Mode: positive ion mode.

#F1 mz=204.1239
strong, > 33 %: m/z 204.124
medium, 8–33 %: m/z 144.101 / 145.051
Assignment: Ion formula C9H18NO4+; adduct and structure open. (p = 0.96). It comes off at 0.5 min.
Peak formulas, by exact mass: 144.101 C7H14NO2+ (C2H4O2 lost) | 145.051 C6H9O4+ (C3H9N lost) | 204.124 precursor

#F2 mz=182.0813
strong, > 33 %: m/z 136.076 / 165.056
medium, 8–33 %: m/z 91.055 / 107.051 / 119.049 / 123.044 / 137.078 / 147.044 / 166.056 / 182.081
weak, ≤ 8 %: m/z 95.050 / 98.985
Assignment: Ion formula C9H12NO3+; adduct and structure open. (p = 1.00). It comes off at 0.5 min.
Peak formulas, by exact mass: 91.055 C7H7+ (C2H5NO3 lost) | 95.050 C6H7O+ (C3H5NO2 lost) | 107.051 C7H7O+ (C2H5NO2 lost) | 119.049 C8H7O+ (CH5NO2 lost) | 123.044 C7H7O2+ (C2H5NO lost) | 136.076 C8H10NO+ (CH2O2 lost) | 147.044 C9H7O2+ (H2O + NH3 lost) | 165.056 C9H9O3+ (NH3 lost) | 182.081 precursor

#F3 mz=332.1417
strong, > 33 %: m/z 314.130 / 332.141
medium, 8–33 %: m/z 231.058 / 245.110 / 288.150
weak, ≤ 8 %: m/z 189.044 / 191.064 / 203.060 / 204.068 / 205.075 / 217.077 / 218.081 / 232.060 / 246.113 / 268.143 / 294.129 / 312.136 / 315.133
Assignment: Likely formula C17H18FN3O3 ([M+H]+, ion C17H19FN3O3+). (p = 0.97). It comes off at 4.1 min.
Peak formulas, by exact mass: 189.044 C10H6FN2O+ (C7H13NO2 lost) | 218.081 C12H12NO3+ (C5H7FN2 lost) | 231.058 C12H8FN2O2+ (C5H11NO lost) | 288.150 C16H19FN3O+ (CO2 lost) | 312.136 C17H18N3O3+ (HF lost) | 314.130 C17H17FN3O2+ (H2O lost) | 332.141 precursor

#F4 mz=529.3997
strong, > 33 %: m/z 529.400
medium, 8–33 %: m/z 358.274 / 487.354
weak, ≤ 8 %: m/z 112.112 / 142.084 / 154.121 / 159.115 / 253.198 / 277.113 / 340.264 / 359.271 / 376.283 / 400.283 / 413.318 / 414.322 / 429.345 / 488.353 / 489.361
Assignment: [M]+ of C32H53N2O4. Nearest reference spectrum Rocuronium, C=CC[N+]1(C2CC3C4CCC5CC(O)C(N6CCOCC6)CC5(C)C4CCC3(C)C2OC(C)=O)CCCC1; the fit is partial, so an isomer is as likely. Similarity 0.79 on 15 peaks. It comes off at 4.3 min.
Peak formulas, by exact mass: 112.112 C7H14N+ | 159.115 C12H15+ | 253.198 C19H25+ | 340.264 C23H34NO+ (C9H19NO3 lost) | 358.274 C23H36NO2+ (C9H17NO2 lost) | 376.283 C23H38NO3+ (C9H15NO lost) | 400.283 C25H38NO3+ (C7H15NO lost) | 429.345 C27H45N2O2+ (C5H8O2 lost) | 487.354 C29H47N2O4+ (C3H6 lost) | 529.400 precursor

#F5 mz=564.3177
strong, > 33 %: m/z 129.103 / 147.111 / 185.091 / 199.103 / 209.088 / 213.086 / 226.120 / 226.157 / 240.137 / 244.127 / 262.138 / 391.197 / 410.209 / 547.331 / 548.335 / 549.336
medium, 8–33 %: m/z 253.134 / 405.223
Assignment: Unknown. It comes off at 4.3 min.

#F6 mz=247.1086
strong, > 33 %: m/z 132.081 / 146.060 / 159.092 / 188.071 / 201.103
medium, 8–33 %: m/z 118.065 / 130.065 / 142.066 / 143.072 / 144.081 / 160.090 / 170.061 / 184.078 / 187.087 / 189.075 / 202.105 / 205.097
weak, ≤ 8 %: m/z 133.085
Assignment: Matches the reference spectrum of N-Acetyltryptophan. Formula C13H14N2O3, ion [M+H]+, structure C(c1c[nH]c2ccccc12)C(NC(C)=O)C(=O)O. It comes off at 4.4 min.
Peak formulas, by exact mass: 118.065 C8H8N+ (C5H7NO3 lost) | 130.065 C9H8N+ indolylmethyl (quinolinium) | 132.081 C9H10N+ (C4H5NO3 lost) | 142.066 C10H8N+ (C3H7NO3 lost) | 143.072 C7H11O3+ (C6H4N2 lost) | 144.081 C10H10N+ (C3H5NO3 lost) | 146.060 C9H8NO+ (C4H7NO2 lost) | 159.092 C10H11N2+ tryptophan immonium | 170.061 C11H8NO+ (C2H7NO2 lost) | 187.087 C11H11N2O+ (C2H4O2 lost) | 188.071 C11H10NO2+ (C2H5NO lost) | 201.103 C12H13N2O+ (CH2O2 lost) | 205.097 C11H13N2O2+ (C2H2O lost)

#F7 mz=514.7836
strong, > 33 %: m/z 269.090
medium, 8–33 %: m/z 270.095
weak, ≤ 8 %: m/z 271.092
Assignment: No confident match or formula. It comes off at 4.5 min.

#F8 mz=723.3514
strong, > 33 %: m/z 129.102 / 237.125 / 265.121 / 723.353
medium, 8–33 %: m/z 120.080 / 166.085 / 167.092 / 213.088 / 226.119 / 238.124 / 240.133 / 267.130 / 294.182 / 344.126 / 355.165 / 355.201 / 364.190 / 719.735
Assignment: No annotation. It comes off at 4.5 min.

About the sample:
Source: Homo sapiens
MS platform: maXis
Material: lung tissue
Clinical group: cystic fibrosis
Extract: ethyl acetate:methanol:water 2:2:1
Dataset: Cystic Fibrosis Human lung tissue
Keywords: cystic fibrosis, human tissue, lung
